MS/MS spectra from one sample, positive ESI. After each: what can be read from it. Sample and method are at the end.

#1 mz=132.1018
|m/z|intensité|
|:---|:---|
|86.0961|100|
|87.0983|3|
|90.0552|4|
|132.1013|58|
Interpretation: C6H14NO2+; most likely C6H13NO2 as [M+H]+. No structure assigned. Likely class: Carboxylic acids and derivatives. It comes off at 19 s.
Fragment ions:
- 132.1013: C6H14NO2+ precursor
- 90.0552: C3H8NO2+ (C3H6 lost)
- 86.0961: C5H12N+ (CH2O2 lost)
Candidates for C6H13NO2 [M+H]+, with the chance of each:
- 2-(propylamino)propanoic acid, CCCNC(C)C(=O)O (0.06)
- Leucine, CC(C)CC(N)C(=O)O (0.06)
- none of these (0.88)

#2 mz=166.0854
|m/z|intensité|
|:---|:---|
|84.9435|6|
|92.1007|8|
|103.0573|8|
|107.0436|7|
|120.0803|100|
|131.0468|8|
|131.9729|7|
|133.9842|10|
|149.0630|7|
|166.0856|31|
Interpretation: C9H12NO2+; most likely C9H11NO2 as [M+H]+. No structure assigned. It comes off at 70 s.
Fragment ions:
- 166.0856: C9H12NO2+ precursor
- 120.0803: C8H10N+ (CH2O2 lost)
Candidates, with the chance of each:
- Cinnamic acid, O=C(O)C=Cc1ccccc1 as [M+NH4]+ (0.08)
- Phenylalanine, NC(Cc1ccccc1)C(=O)O as [M+H]+ (0.05)
- none of these (0.87)

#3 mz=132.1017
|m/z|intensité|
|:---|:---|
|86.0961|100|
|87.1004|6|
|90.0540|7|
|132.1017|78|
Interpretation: C6H14NO2+; most likely C6H13NO2 as [M+H]+. No structure assigned. Likely class: Carboxylic acids and derivatives. It comes off at 20 s.
Fragment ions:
- 132.1017: C6H14NO2+ precursor
- 90.0540: C3H8NO2+ (C3H6 lost)
- 86.0961: C5H12N+ (CH2O2 lost)
Candidates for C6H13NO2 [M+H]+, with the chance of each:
- 2-(propylamino)propanoic acid, CCCNC(C)C(=O)O (0.06)
- Leucine, CC(C)CC(N)C(=O)O (0.06)
- none of these (0.88)

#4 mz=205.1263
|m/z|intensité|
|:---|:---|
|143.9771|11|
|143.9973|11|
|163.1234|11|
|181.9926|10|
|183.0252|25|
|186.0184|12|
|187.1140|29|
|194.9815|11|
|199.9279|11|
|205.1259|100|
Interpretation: Unassigned. It comes off at 331 s.

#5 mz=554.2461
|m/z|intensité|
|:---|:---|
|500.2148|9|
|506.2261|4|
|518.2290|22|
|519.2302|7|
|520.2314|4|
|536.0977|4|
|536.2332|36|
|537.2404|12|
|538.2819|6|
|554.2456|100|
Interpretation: Formula only (level 4): C27H33FN7O3P, [M+H]+. It comes off at 330 s.

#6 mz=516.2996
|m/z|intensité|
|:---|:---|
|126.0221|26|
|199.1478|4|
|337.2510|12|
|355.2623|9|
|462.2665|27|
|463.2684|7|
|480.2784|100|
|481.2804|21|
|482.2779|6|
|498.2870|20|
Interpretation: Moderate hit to taurohyocholic acid, CC(CCC(=O)NCCS(=O)(=O)O)C1CCC2C3C(O)C(O)C4CC(O)CCC4(C)C3CCC12C; C26H45NO7S as [M+H]+. The formula is firmer than the structure. Class: Lipids and lipid-like molecules > Steroids and steroid derivatives. It comes off at 328 s.
Fragment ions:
- 498.2870: C26H44NO6S+ (H2O lost)
- 480.2784: C26H42NO5S+ (2 H2O lost)
- 462.2665: C26H40NO4S+ (3 H2O lost)
- 355.2623: C24H35O2+
- 337.2510: C24H33O+
- 126.0221: C2H8NO3S+

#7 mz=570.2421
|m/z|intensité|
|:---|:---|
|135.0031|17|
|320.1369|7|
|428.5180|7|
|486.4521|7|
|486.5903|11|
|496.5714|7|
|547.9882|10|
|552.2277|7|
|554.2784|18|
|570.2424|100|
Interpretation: No confident match or formula. It comes off at 334 s.

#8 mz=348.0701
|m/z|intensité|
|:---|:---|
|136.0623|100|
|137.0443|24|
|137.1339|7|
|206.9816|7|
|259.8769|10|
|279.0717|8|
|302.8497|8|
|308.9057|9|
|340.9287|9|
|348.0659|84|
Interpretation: Unassigned. It comes off at 29 s.

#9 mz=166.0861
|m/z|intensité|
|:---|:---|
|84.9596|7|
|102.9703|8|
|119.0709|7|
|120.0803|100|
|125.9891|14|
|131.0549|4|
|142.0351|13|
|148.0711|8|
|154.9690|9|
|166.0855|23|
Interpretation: C9H12NO2+; most likely C9H11NO2 as [M+H]+. No structure assigned. It comes off at 57 s.
Fragment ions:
- 166.0855: C9H12NO2+ precursor
- 120.0803: C8H10N+ (CH2O2 lost)
Candidates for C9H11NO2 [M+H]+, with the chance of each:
- Atrolactamide, CC(O)(C(N)=O)c1ccccc1 (0.26)
- none of these (0.74)

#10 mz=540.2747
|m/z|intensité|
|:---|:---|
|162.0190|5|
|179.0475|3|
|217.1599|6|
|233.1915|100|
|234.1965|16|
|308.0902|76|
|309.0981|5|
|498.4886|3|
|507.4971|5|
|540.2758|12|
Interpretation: C26H42N3O7S+; most likely C26H41N3O7S as [M+H]+. No structure assigned. It comes off at 378 s.
Fragment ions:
- 540.2758: C26H42N3O7S+ precursor
- 309.0981: C12H21O7S+
- 308.0902: C10H18N3O6S+
- 233.1915: C13H29OS+

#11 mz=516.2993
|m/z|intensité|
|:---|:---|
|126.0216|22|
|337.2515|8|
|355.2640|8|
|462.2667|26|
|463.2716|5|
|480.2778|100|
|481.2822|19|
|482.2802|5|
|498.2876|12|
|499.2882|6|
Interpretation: Neutral formula C26H45NO7S ([M+H]+); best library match taurohyocholic acid, SMILES CC(CCC(=O)NCCS(=O)(=O)O)C1CCC2C3C(O)C(O)C4CC(O)CCC4(C)C3CCC12C. Regioisomers cannot be ruled out by MS2. It comes off at 330 s.
Fragment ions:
- 498.2876: C26H44NO6S+ (H2O lost)
- 480.2778: C26H42NO5S+ (2 H2O lost)
- 462.2667: C26H40NO4S+ (3 H2O lost)
- 337.2515: C24H33O+
- 126.0216: C2H8NO3S+

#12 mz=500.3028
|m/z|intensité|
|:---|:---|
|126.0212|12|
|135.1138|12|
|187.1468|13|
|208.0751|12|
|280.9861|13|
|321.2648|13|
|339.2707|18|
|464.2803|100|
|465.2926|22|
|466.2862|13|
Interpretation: Ion formula C26H46NO6S+; adduct and structure open. It comes off at 356 s.
Fragment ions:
- 464.2803: C26H42NO4S+ (2 H2O lost)
- 339.2707: C21H39OS+
- 321.2648: C20H35NO2+•
- 208.0751: C14H10NO+
- 187.1468: C14H19+
- 126.0212: C2H8NO3S+
Candidates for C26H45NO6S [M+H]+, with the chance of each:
- Taurodeoxycholic acid, CC(CCC(=O)NCCS(=O)(=O)O)C1CCC2C3CCC4CC(O)CCC4(C)C3CC(O)C12C (0.11)
- CC(CCC(=O)NCCS(=O)(=O)O)C1CCC2C1C(C)CC1C2C(O)CC2CC(O)CCC21C (0.04)
- none of these (0.85)

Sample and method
MS platform: maXis
Run details: run type: pooled QC
Data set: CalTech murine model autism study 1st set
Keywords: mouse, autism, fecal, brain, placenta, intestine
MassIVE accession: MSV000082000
